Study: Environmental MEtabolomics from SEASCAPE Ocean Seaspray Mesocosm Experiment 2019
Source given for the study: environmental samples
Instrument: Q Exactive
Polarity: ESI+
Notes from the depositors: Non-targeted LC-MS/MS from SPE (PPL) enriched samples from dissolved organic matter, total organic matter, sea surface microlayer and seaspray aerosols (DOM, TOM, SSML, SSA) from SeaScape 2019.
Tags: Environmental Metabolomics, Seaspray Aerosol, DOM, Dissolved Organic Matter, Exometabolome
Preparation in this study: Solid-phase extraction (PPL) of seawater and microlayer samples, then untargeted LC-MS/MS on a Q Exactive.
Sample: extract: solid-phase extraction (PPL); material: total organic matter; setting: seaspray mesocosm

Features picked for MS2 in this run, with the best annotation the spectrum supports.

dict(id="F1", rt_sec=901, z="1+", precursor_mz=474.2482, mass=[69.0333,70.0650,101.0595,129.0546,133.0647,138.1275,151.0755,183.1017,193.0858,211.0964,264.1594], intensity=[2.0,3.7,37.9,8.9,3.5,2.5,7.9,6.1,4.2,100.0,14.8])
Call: Precursor ion composition C26H36NO7+; no structure assigned.
Annotated peaks: 264.1594 C15H22NO3+; 211.0964 C11H15O4+; 193.0858 C11H13O3+; 183.1017 C10H15O3+; 151.0755 C9H11O2+; 129.0546 C6H9O3+; 101.0595 C5H9O2+

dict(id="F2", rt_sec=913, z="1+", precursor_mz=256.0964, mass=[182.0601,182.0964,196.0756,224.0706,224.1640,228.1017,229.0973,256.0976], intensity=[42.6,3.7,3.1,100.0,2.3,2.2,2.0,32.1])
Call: C15H14NO3+; most likely C15H13NO3 as [M+H]+. No structure assigned.
Annotated peaks: 256.0976 C15H14NO3+ (precursor); 224.0706 C14H10NO2+ loss of CH4O; 182.0601 C12H8NO+ loss of C3H6O2

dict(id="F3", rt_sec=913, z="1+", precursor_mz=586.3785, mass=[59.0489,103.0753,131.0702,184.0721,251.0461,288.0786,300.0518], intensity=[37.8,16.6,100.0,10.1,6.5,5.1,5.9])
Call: C27H56NO12+; most likely C27H52O12 as [M+NH4]+. No structure assigned.
Annotated peaks: 184.0721 C9H12O4+•; 131.0702 C6H11O3+; 103.0753 C5H11O2+; 59.0489 C3H7O+

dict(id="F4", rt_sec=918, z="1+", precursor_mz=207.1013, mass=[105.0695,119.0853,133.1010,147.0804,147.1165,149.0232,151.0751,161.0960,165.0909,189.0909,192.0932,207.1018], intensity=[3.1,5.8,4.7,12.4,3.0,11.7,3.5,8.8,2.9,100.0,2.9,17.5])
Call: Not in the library, but it fragments like 1-acetyl-2,4-dimethoxybenzene (COc1ccc(C(C)=O)c(OC)c1) offset by +26.0157 = +C2H2. So [M+H]+ of C12H14O3. Reads as C2H2 more (two carbons and a double bond). The formula is firmer than the structure.
Annotated peaks: 207.1018 C12H15O3+ (precursor); 189.0909 C12H13O2+ loss of H2O; 165.0909 C10H13O2+ loss of C2H2O; 161.0960 C11H13O+ loss of CH2O2; 151.0751 C9H11O2+ loss of C3H4O; 147.0804 C10H11O+ loss of C2H4O2; 105.0695 C8H9+

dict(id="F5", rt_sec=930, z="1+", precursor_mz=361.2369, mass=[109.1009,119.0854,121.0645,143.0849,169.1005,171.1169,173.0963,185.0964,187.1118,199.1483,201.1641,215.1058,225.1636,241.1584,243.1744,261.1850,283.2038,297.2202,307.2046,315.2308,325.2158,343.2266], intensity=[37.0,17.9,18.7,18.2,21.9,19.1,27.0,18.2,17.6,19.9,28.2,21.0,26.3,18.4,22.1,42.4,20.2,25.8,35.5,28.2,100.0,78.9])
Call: Composition C22H33O4+; not identified further.
Annotated peaks: 343.2266 C22H31O3+ loss of H2O; 325.2158 C22H29O2+ loss of 2 H2O; 315.2308 C21H31O2+ loss of CH2O2; 307.2046 C22H27O+ loss of 3 H2O; 297.2202 C21H29O+ loss of CH2O2 + H2O; 261.1850 C17H25O2+; 243.1744 C17H23O+; 241.1584 C17H21O+; 225.1636 C17H21+; 215.1058 C14H15O2+; 201.1641 C15H21+; 199.1483 C15H19+; 187.1118 C13H15O+; 185.0964 C13H13O+; 173.0963 C12H13O+; 171.1169 C13H15+; 169.1005 C13H13+; 143.0849 C11H11+; 121.0645 C8H9O+; 119.0854 C9H11+; 109.1009 C8H13+

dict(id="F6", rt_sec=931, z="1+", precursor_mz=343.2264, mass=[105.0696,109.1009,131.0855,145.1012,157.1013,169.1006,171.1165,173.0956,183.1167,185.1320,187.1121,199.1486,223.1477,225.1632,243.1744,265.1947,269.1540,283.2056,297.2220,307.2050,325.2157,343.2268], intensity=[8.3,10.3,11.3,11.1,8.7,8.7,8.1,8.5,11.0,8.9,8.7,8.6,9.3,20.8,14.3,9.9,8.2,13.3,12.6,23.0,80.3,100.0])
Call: Composition C22H31O3+; not identified further.
Annotated peaks: 343.2268 C22H31O3+ (precursor); 325.2157 C22H29O2+ loss of H2O; 307.2050 C22H27O+ loss of 2 H2O; 297.2220 C21H29O+ loss of CH2O2; 283.2056 C20H27O+ loss of C2H4O2; 269.1540 C18H21O2+ loss of C4H10O; 265.1947 C20H25+ loss of C2H6O3; 243.1744 C17H23O+; 225.1632 C17H21+; 223.1477 C17H19+; 199.1486 C15H19+; 187.1121 C13H15O+; 185.1320 C14H17+; 183.1167 C14H15+; 173.0956 C12H13O+; 171.1165 C13H15+; 169.1006 C13H13+; 157.1013 C12H13+; 145.1012 C11H13+; 131.0855 C10H11+; 109.1009 C8H13+; 105.0696 C8H9+

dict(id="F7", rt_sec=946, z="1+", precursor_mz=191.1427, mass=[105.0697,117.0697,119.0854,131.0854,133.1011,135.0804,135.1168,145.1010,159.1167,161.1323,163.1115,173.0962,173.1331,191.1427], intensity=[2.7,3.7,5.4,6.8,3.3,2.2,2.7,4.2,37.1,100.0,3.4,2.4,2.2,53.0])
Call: Composition C13H19O+; not identified further.
Annotated peaks: 191.1427 C13H19O+ (precursor); 161.1323 C12H17+ loss of CH2O; 159.1167 C12H15+ loss of CH4O; 145.1010 C11H13+ loss of C2H6O; 131.0854 C10H11+ loss of C3H8O; 119.0854 C9H11+ loss of C4H8O

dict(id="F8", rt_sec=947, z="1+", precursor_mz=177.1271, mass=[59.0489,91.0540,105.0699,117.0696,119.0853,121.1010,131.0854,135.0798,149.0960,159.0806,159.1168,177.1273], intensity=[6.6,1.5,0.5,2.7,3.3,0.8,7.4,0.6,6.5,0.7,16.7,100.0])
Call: Composition C12H17O+; not identified further.
Annotated peaks: 177.1273 C12H17O+ (precursor); 159.1168 C12H15+ loss of H2O; 149.0960 C10H13O+ loss of C2H4; 131.0854 C10H11+ loss of C2H6O; 121.1010 C9H13+ loss of C3H4O; 119.0853 C9H11+ loss of C3H6O; 117.0696 C9H9+ loss of C3H8O; 91.0540 C7H7+ loss of C5H10O; 59.0489 C3H7O+

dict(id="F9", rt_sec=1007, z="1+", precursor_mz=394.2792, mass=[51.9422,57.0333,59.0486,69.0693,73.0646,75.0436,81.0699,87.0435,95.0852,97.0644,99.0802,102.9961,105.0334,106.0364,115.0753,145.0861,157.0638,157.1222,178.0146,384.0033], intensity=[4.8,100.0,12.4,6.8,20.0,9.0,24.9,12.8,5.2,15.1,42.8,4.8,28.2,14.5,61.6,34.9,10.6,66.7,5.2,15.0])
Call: C19H40NO7+; most likely C19H36O7 as [M+NH4]+. No structure assigned.
Annotated peaks: 157.1222 C9H17O2+; 157.0638 C11H9O+; 145.0861 C7H13O3+; 115.0753 C6H11O2+; 105.0334 C7H5O+; 99.0802 C6H11O+; 97.0644 C6H9O+; 95.0852 C7H11+; 87.0435 C4H7O2+; 81.0699 C6H9+; 75.0436 C3H7O2+; 73.0646 C4H9O+; 69.0693 C5H9+; 59.0486 C3H7O+; 57.0333 C3H5O+

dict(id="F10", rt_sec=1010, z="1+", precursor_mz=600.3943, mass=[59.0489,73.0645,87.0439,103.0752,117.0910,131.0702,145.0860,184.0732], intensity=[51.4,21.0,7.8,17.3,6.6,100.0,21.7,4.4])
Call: C28H58NO12+; most likely C28H54O12 as [M+NH4]+. No structure assigned.
Annotated peaks: 145.0860 C7H13O3+; 131.0702 C6H11O3+; 117.0910 C6H13O2+; 103.0752 C5H11O2+; 87.0439 C4H7O2+; 73.0645 C4H9O+; 59.0489 C3H7O+

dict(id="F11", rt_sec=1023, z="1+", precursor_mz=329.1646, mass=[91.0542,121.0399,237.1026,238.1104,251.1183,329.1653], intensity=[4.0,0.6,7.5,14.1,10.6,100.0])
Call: C22H21N2O+; most likely C22H20N2O as [M+H]+. No structure assigned.
Annotated peaks: 329.1653 C22H21N2O+ (precursor); 251.1183 C16H15N2O+ loss of C6H6; 238.1104 C15H14N2O+•; 237.1026 C15H13N2O+ loss of C7H8; 91.0542 C7H7+

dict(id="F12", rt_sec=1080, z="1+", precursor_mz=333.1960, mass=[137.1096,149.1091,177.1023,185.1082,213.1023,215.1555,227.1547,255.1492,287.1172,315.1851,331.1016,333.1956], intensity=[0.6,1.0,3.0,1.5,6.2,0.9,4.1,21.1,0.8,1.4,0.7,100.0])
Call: C22H25N2O+; most likely C22H24N2O as [M+H]+. No structure assigned.
Annotated peaks: 333.1956 C22H25N2O+ (precursor); 315.1851 C22H23N2+ loss of H2O; 255.1492 C16H19N2O+ loss of C6H6; 227.1547 C15H19N2+; 213.1023 C13H13N2O+; 177.1023 C10H13N2O+
Candidates for C22H24N2O [M+H]+, with the chance of each: 11% CCCCc1nc(Cc2ccccc2)c(=O)[nH]c1Cc1ccccc1 (in silico); 89% none of these

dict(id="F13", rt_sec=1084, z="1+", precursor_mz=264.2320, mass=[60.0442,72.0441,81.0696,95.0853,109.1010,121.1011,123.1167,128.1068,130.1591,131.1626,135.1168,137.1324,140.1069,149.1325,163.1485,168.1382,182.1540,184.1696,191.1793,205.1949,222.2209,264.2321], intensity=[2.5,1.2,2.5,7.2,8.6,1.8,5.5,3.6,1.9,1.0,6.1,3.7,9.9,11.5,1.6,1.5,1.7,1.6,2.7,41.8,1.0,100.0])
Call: Composition C17H30NO+; not identified further. Class: Prenol lipids.
Annotated peaks: 264.2321 C17H30NO+ (precursor); 205.1949 C15H25+ loss of C2H5NO; 191.1793 C14H23+ loss of C3H7NO; 182.1540 C11H20NO+ loss of C6H10; 149.1325 C11H17+; 140.1069 C8H14NO+; 137.1324 C10H17+; 135.1168 C10H15+; 130.1591 C8H20N+; 128.1068 C7H14NO+; 123.1167 C9H15+; 121.1011 C9H13+; 109.1010 C8H13+; 95.0853 C7H11+; 81.0696 C6H9+; 60.0442 C2H6NO+

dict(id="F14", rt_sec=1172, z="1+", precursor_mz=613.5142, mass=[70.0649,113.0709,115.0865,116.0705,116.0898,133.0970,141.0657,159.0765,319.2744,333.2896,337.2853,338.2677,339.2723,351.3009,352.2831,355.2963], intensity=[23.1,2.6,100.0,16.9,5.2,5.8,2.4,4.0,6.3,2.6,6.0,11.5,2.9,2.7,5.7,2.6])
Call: C35H69N2O6+; most likely C35H68N2O6 as [M+H]+. No structure assigned. Class: Carboxylic acids and derivatives.
Annotated peaks: 352.2831 C21H38NO3+; 338.2677 C20H36NO3+; 337.2853 C20H37N2O2+; 319.2744 C20H35N2O+; 159.0765 C6H11N2O3+; 133.0970 C5H13N2O2+; 116.0705 C5H10NO2+; 115.0865 C5H11N2O+; 70.0649 C4H8N+
Candidates for C35H68N2O6 [M+H]+, with the chance of each: 13% CC(C)CCCCCCCCCC(O)CC(=O)OC(CCCCCCCCCC(C)C)CC(=O)NC(CCCN)C(=O)O (in silico); 87% none of these

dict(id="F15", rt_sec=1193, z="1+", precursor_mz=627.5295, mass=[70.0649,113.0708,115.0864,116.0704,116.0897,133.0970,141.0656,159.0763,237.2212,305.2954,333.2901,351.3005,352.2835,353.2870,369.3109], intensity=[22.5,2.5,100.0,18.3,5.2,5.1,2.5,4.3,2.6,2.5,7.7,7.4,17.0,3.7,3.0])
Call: C36H71N2O6+; most likely C36H70N2O6 as [M+H]+. No structure assigned. Class: Carboxylic acids and derivatives.
Annotated peaks: 352.2835 C21H38NO3+; 351.3005 C21H39N2O2+; 333.2901 C21H37N2O+; 159.0763 C6H11N2O3+; 133.0970 C5H13N2O2+; 116.0704 C5H10NO2+; 115.0864 C5H11N2O+; 70.0649 C4H8N+

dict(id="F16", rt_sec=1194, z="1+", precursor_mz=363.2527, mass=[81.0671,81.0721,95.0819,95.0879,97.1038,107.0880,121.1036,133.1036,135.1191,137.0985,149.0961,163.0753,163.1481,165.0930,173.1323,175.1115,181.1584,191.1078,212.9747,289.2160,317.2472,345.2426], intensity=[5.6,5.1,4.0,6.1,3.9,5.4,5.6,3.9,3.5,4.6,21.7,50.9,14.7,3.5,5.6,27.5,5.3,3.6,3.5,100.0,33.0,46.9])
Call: Composition C22H35O4+; not identified further.
Annotated peaks: 345.2426 C22H33O3+ loss of H2O; 317.2472 C21H33O2+ loss of CH2O2; 289.2160 C19H29O2+ loss of C3H6O2; 181.1584 C12H21O+; 175.1115 C12H15O+; 173.1323 C13H17+; 163.1481 C12H19+; 163.0753 C10H11O2+; 149.0961 C10H13O+

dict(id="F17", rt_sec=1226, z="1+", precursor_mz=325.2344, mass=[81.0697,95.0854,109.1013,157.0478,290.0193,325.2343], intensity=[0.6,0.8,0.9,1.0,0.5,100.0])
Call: Composition C17H34NaO4+; not identified further.
Annotated peaks: 325.2343 C17H34NaO4+ (precursor); 157.0478 C5H10NaO4+; 109.1013 C8H13+; 95.0854 C7H11+; 81.0697 C6H9+
Candidates for C17H34O4 [M+Na]+, with the chance of each: 14% 10,17-dihydroxyheptadecanoic acid, O=C(O)CCCCCCCCC(O)CCCCCCCO; 6% methyl 9,16-dihydroxyhexadecanoate, COC(=O)CCCCCCCC(O)CCCCCCCO; 80% none of these

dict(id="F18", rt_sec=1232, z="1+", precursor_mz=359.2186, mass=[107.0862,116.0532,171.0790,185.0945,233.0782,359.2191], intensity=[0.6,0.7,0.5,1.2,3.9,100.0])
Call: Composition C20H32NaO4+; not identified further.
Annotated peaks: 359.2191 C20H32NaO4+ (precursor); 233.0782 C11H14NaO4+; 185.0945 C11H14NaO+; 107.0862 C8H11+

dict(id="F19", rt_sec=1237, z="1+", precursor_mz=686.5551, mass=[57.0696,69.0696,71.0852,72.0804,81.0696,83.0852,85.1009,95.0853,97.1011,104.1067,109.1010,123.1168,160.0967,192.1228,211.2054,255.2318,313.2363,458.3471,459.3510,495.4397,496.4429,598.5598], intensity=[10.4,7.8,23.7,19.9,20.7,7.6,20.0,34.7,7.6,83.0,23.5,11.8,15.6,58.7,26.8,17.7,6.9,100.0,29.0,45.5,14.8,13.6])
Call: Composition C39H76NO8+; not identified further.
Annotated peaks: 495.4397 C31H59O4+; 458.3471 C25H48NO6+; 313.2363 C18H33O4+; 255.2318 C16H31O2+; 211.2054 C14H27O+; 192.1228 C8H18NO4+; 160.0967 C7H14NO3+; 123.1168 C9H15+; 109.1010 C8H13+; 104.1067 C5H14NO+; 97.1011 C7H13+; 95.0853 C7H11+; 85.1009 C6H13+; 83.0852 C6H11+; 81.0696 C6H9+; 72.0804 C4H10N+; 71.0852 C5H11+; 69.0696 C5H9+; 57.0696 C4H9+

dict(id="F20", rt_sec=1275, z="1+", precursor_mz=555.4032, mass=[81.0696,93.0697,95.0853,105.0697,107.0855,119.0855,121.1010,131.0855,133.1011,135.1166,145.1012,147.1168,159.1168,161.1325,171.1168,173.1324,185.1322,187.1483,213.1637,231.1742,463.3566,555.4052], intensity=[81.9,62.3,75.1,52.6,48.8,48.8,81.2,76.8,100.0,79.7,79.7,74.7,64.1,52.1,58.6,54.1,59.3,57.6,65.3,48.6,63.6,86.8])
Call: Composition C35H55O5+; not identified further.
Annotated peaks: 555.4052 C35H55O5+ (precursor); 463.3566 C32H47O2+ loss of C3H8O3; 231.1742 C16H23O+; 213.1637 C16H21+; 187.1483 C14H19+; 185.1322 C14H17+; 173.1324 C13H17+; 171.1168 C13H15+; 161.1325 C12H17+; 159.1168 C12H15+; 147.1168 C11H15+; 145.1012 C11H13+; 135.1166 C10H15+; 133.1011 C10H13+; 131.0855 C10H11+; 121.1010 C9H13+; 119.0855 C9H11+; 107.0855 C8H11+; 105.0697 C8H9+; 95.0853 C7H11+; 93.0697 C7H9+; 81.0696 C6H9+

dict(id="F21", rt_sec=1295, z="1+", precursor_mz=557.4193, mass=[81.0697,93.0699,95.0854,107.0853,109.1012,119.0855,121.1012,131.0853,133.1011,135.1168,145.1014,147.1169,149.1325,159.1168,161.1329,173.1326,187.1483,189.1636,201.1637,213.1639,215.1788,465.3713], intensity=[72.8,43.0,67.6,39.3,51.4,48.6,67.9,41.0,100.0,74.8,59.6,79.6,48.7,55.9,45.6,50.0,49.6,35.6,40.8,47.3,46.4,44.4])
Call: Composition C35H57O5+; not identified further.
Annotated peaks: 465.3713 C32H49O2+ loss of C3H8O3; 215.1788 C16H23+; 213.1639 C16H21+; 201.1637 C15H21+; 189.1636 C14H21+; 187.1483 C14H19+; 173.1326 C13H17+; 161.1329 C12H17+; 159.1168 C12H15+; 149.1325 C11H17+; 147.1169 C11H15+; 145.1014 C11H13+; 135.1168 C10H15+; 133.1011 C10H13+; 131.0853 C10H11+; 121.1012 C9H13+; 119.0855 C9H11+; 109.1012 C8H13+; 107.0853 C8H11+; 95.0854 C7H11+; 93.0699 C7H9+; 81.0697 C6H9+

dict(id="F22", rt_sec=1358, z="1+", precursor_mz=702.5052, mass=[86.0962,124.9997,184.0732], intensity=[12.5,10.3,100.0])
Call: Lipid: PC 30:2 (C38H72NO8P, [M+H]+).
Annotated peaks: 184.0732 C5H15NO4P+; 124.9997 C2H6O4P+; 86.0962 C5H12N+

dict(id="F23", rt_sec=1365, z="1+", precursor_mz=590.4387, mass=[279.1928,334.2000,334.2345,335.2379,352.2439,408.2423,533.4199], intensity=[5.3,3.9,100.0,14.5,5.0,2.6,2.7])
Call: C33H61NNaO6+; most likely C33H61NO6 as [M+Na]+. No structure assigned. Class: Carboxylic acids and derivatives. Another ion of the same compound would help confirm this.
Annotated peaks: 334.2345 C18H33NNaO3+; 279.1928 C15H28NaO3+

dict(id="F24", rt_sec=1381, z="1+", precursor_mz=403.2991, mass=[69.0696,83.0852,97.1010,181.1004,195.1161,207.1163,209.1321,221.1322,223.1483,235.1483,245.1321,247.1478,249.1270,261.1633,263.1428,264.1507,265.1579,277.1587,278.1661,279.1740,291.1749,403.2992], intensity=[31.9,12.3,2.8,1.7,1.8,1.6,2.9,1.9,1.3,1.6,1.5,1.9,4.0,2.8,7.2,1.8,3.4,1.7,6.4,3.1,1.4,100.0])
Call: Precursor ion composition C29H39O+; no structure assigned.
Annotated peaks: 403.2992 C29H39O+ (precursor); 291.1749 C21H23O+; 279.1740 C20H23O+; 278.1661 C20H22O+•; 277.1587 C20H21O+; 265.1579 C19H21O+; 263.1428 C19H19O+; 261.1633 C20H21+; 249.1270 C18H17O+; 247.1478 C19H19+; 245.1321 C19H17+; 235.1483 C18H19+; 221.1322 C17H17+; 209.1321 C16H17+; 207.1163 C16H15+; 195.1161 C15H15+; 181.1004 C14H13+; 97.1010 C7H13+; 83.0852 C6H11+; 69.0696 C5H9+

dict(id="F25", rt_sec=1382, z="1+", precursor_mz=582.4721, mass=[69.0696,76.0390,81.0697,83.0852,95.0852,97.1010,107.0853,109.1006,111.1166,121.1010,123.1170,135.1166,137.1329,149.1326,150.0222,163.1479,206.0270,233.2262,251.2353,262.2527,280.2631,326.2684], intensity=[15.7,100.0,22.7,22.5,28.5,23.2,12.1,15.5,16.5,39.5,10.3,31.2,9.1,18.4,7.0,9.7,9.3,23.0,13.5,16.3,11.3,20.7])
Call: Composition C34H64NO6+; not identified further. Class: Carboxylic acids and derivatives.
Annotated peaks: 326.2684 C19H36NO3+; 280.2631 C18H34NO+; 262.2527 C18H32N+; 233.2262 C17H29+; 163.1479 C12H19+; 149.1326 C11H17+; 137.1329 C10H17+; 135.1166 C10H15+; 123.1170 C9H15+; 121.1010 C9H13+; 111.1166 C8H15+; 109.1006 C8H13+; 107.0853 C8H11+; 97.1010 C7H13+; 95.0852 C7H11+; 83.0852 C6H11+; 81.0697 C6H9+; 76.0390 C2H6NO2+; 69.0696 C5H9+

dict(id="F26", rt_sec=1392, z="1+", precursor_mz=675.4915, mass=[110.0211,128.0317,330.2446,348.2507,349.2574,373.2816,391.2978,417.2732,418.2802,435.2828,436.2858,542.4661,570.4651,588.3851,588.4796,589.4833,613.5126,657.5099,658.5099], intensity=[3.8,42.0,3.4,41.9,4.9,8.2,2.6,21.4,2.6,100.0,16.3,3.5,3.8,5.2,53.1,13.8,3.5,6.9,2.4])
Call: C37H68N2NaO7+; most likely C37H68N2O7 as [M+Na]+. No structure assigned. Class: Carboxylic acids and derivatives.
Annotated peaks: 588.3851 C32H55NNaO7+ loss of C5H13N; 435.2828 C22H40N2NaO5+; 417.2732 C22H38N2NaO4+; 373.2816 C21H38N2NaO2+; 349.2574 C18H37O6+; 348.2507 C19H35NNaO3+; 128.0317 C3H7NNaO3+
Candidates for C37H68N2O7 [M+Na]+, with the chance of each: 45% CC(C)CCCCCCCC=CCCC(=O)OC(CCCCCCCCCCCC(C)C)CC(=O)NCC(=O)NC(CO)C(=O)O; 10% CCCCCC=CCCCCCCCC(=O)OC(CCCCCCCC)CCCCCCCC(=O)NCC(=O)NC(CO)C(=O)O; 3% CCCCCC=CCCCCCCCC(=O)OC(CCCCCCC)CCCCCCCCC(=O)NCC(=O)NC(CO)C(=O)O (in silico); 42% none of these

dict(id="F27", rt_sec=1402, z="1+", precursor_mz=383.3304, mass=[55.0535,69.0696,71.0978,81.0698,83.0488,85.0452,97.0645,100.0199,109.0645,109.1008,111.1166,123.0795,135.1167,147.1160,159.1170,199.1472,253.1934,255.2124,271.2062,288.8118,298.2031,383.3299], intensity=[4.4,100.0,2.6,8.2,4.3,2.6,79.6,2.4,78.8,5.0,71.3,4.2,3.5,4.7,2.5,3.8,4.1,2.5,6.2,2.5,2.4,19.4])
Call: C27H43O+; most likely C27H42O as [M+H]+. No structure assigned. Class: Steroids and steroid derivatives.
Annotated peaks: 383.3299 C27H43O+ (precursor); 271.2062 C19H27O+; 147.1160 C11H15+; 123.0795 C8H11O+; 111.1166 C8H15+; 109.1008 C8H13+; 109.0645 C7H9O+; 97.0645 C6H9O+; 83.0488 C5H7O+; 81.0698 C6H9+; 69.0696 C5H9+; 55.0535 C4H7+
Candidates for C27H42O [M+H]+, with the chance of each: 26% CC(C)CC=CC(C)C1CCC2C3CCC4=CC(=O)CCC4(C)C3CCC12C; 18% CCC(C)C=CC(C)C1CCC2C3CCC4=CC(=O)CCC4(C)C3CCC12C; 56% none of these

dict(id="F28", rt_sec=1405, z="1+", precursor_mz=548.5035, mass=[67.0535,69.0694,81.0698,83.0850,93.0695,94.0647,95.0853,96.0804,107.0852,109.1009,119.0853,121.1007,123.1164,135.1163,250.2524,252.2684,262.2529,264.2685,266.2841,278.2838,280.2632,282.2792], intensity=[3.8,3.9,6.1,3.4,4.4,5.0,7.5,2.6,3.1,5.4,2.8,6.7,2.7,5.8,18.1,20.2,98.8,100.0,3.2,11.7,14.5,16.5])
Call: ceramide; Cer 35:3;O2; C35H65NO3; [M+H]+.
Annotated peaks: 282.2792 C18H36NO+; 280.2632 C18H34NO+; 278.2838 C19H36N+; 264.2685 C18H34N+; 262.2529 C18H32N+; 252.2684 C17H34N+; 250.2524 C17H32N+; 135.1163 C10H15+; 121.1007 C9H13+; 109.1009 C8H13+; 95.0853 C7H11+; 94.0647 C6H8N+; 93.0695 C7H9+; 81.0698 C6H9+
